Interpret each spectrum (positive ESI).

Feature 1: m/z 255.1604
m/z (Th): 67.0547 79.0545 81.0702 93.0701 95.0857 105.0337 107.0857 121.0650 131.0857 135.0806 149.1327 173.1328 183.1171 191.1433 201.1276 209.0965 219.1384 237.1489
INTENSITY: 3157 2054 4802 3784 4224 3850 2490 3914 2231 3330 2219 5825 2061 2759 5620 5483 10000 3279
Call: Assigned ions: 219.1384 C14H19O2+, 173.1328 C13H17+. Composition C14H23O4+; not identified further. RT 3.6 min.

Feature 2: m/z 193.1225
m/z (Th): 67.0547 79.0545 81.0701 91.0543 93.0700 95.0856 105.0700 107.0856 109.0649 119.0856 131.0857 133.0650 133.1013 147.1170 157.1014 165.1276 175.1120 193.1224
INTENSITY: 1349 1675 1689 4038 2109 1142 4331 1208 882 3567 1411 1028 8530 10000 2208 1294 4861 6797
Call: Fragments: 175.1120 C12H15O+, 147.1170 C11H15+, 133.1013 C10H13+. Composition C12H17O2+; not identified further. Possibly formed in the source. RT 3.7 min.

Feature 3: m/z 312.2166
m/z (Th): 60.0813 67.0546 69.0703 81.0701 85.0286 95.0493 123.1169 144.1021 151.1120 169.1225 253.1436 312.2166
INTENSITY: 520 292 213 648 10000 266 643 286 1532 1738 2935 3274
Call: Peaks explained: 253.1436 C14H21O4+, 169.1225 C10H17O2+, 151.1120 C10H15O+, 85.0286 C4H5O2+. acylcarnitine; CAR 10:2; C17H29NO4; [M+H]+. RT 3.7 min.

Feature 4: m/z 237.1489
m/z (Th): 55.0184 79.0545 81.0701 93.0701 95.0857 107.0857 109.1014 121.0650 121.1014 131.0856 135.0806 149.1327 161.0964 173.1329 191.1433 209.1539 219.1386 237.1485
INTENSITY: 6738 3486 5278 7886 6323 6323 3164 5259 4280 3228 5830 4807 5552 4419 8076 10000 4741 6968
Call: Fragments: 209.1539 C13H21O2+, 191.1433 C13H19O+, 107.0857 C8H11+, 95.0857 C7H11+, 93.0701 C7H9+, 55.0184 C3H3O+. Composition C14H21O3+; not identified further. RT 3.9 min.

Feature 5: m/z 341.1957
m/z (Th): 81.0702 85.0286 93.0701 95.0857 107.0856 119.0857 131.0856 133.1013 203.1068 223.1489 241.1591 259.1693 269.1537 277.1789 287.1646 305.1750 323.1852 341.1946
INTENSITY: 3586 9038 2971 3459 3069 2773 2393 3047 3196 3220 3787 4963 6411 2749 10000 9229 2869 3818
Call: Fragments: 305.1750 C18H25O4+, 287.1646 C18H23O3+, 85.0286 C4H5O2+. Composition C18H29O6+; not identified further. RT 3.9 min.

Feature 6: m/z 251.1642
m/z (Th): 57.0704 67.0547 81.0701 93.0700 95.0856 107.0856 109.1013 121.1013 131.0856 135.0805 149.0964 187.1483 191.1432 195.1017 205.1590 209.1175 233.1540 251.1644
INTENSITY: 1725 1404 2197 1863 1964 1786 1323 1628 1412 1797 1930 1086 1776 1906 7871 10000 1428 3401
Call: Composition C15H23O3+; not identified further. RT 4.0 min.

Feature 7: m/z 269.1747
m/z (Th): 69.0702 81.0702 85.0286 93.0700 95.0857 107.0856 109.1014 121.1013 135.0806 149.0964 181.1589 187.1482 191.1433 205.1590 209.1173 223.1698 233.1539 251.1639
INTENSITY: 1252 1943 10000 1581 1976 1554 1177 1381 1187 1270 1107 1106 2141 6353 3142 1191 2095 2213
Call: Assigned ions: 209.1173 C12H17O3+, 205.1590 C14H21O+, 85.0286 C4H5O2+. Composition C15H25O4+; not identified further. RT 4.0 min.

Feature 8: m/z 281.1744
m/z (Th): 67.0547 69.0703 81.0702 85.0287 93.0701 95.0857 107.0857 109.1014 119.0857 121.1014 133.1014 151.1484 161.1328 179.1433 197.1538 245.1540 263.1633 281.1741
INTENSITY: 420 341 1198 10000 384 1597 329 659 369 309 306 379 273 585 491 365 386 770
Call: Peaks explained: 95.0857 C7H11+, 85.0287 C4H5O2+. Composition C16H25O4+; not identified further. RT 4.1 min.
Structure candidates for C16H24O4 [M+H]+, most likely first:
  11% CC1CCCC=CC2CC(O)CC2C(O)C=CC(=O)O1
  89% not listed

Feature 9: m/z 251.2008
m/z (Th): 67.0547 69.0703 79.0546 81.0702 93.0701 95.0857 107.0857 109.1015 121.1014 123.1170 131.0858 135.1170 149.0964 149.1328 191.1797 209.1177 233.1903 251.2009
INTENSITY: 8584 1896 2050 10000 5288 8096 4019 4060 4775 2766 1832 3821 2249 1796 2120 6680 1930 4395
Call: Fragment formulas: 95.0857 C7H11+, 93.0701 C7H9+, 81.0702 C6H9+, 67.0547 C5H7+. Composition C16H27O2+; not identified further. RT 4.1 min.

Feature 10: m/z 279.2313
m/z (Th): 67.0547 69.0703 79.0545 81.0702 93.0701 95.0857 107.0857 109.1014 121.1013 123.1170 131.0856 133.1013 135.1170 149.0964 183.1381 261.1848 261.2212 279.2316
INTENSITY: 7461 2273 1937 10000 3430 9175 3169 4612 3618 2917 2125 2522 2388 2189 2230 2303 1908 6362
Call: Fragments: 121.1013 C9H13+, 109.1014 C8H13+, 95.0857 C7H11+, 93.0701 C7H9+, 81.0702 C6H9+, 67.0547 C5H7+. Composition C18H31O2+; not identified further. Class: Fatty Acyls. RT 4.2 min.

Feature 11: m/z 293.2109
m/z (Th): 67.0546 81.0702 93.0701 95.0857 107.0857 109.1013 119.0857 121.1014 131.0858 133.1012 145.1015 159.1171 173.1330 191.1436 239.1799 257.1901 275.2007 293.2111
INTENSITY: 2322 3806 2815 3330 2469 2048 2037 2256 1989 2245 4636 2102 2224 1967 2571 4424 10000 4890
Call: Fragment formulas: 275.2007 C18H27O2+, 257.1901 C18H25O+, 145.1015 C11H13+, 81.0702 C6H9+. Composition C18H29O3+; not identified further. RT 4.3 min.

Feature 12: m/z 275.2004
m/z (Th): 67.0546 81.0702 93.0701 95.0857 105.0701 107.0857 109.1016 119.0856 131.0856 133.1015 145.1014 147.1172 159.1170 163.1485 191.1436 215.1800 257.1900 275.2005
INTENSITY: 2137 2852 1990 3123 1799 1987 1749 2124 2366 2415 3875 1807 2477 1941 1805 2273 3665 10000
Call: Assigned ions: 257.1900 C18H25O+, 159.1170 C12H15+, 145.1014 C11H13+, 133.1015 C10H13+, 95.0857 C7H11+, 81.0702 C6H9+. Composition C18H27O2+; not identified further. RT 4.3 min.

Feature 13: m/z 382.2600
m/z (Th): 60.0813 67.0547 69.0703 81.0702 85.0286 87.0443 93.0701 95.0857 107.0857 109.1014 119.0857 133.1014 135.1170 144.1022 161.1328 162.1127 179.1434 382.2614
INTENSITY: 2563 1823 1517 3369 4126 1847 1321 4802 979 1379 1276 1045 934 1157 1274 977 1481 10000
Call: Assigned ions: 95.0857 C7H11+, 85.0286 C4H5O2+. [M+H]+ of CAR 14:3;O, C21H35NO5 (rule-based lipid annotation). The places of the oxygens and of any double bond are not determined. RT 4.3 min.

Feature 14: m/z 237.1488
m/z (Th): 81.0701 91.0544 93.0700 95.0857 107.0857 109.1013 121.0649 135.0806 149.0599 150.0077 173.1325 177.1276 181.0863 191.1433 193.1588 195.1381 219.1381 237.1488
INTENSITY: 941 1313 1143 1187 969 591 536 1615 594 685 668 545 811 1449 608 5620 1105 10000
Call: Assigned ions: 195.1381 C12H19O2+, 191.1433 C13H19O+, 135.0806 C9H11O+, 95.0857 C7H11+, 93.0700 C7H9+, 91.0544 C7H7+. Composition C14H21O3+; not identified further. RT 4.4 min.

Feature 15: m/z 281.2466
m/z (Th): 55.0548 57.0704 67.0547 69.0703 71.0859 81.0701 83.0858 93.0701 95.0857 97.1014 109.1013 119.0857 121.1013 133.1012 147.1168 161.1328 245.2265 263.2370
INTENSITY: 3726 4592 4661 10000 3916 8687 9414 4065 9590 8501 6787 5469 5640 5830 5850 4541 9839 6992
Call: Peaks explained: 245.2265 C18H29+, 97.1014 C7H13+, 95.0857 C7H11+, 83.0858 C6H11+, 81.0701 C6H9+, 69.0703 C5H9+. Composition C18H33O2+; not identified further. RT 4.5 min.

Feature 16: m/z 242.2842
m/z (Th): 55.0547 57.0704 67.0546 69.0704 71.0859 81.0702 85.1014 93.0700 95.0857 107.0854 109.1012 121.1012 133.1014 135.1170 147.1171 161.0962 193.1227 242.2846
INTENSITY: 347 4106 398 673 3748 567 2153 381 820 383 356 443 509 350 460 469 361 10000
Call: Fragment formulas: 71.0859 C5H11+, 57.0704 C4H9+. Composition C16H36N+; not identified further. Class: Organonitrogen compounds. RT 4.6 min.

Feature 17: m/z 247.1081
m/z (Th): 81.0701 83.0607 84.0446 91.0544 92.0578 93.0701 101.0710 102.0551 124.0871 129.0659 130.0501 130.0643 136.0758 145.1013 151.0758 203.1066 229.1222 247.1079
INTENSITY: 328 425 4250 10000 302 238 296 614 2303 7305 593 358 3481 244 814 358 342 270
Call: Fragments: 129.0659 C5H9N2O2+, 91.0544 C7H7+. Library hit: Antineoplaston A10; C13H14N2O3; [M+H]+; O=C1CCC(NC(=O)Cc2ccccc2)C(=O)N1. (Organic acids and derivatives / Carboxylic acids and derivatives). RT 4.6 min.

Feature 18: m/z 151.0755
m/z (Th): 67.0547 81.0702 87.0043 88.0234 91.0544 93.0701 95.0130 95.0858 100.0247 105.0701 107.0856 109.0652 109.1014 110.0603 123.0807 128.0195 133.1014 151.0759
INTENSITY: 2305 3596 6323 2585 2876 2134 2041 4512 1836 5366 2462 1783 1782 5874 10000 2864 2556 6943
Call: Peaks explained: 123.0807 C8H11O+, 105.0701 C8H9+, 95.0858 C7H11+, 81.0702 C6H9+. Composition C9H11O2+; not identified further. Possibly formed in the source. RT 4.6 min.

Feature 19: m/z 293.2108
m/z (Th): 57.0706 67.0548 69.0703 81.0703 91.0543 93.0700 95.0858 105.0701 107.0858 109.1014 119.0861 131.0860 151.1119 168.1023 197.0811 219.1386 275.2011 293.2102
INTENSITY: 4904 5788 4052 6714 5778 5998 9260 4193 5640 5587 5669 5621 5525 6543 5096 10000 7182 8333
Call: Assigned ions: 275.2011 C18H27O2+, 219.1386 C14H19O2+, 95.0858 C7H11+, 81.0703 C6H9+. Composition C18H29O3+; not identified further. RT 4.7 min.

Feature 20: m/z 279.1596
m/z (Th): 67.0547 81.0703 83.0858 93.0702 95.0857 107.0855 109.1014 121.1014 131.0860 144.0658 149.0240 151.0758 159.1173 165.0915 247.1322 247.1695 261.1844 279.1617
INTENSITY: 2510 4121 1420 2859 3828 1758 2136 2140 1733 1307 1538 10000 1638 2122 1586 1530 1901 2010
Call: Composition C16H23O4+; not identified further. RT 4.7 min.

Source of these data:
Organism or sample type: Homo sapiens
MS platform: Q Exactive
Preparation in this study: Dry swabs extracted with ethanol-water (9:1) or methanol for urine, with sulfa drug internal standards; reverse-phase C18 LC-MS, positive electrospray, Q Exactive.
Run details: method: C18 positive ESI, Q Exactive; clinical group: healthy; material: urine; extract: methanol
Project: Amerindians UrbanizationGradient
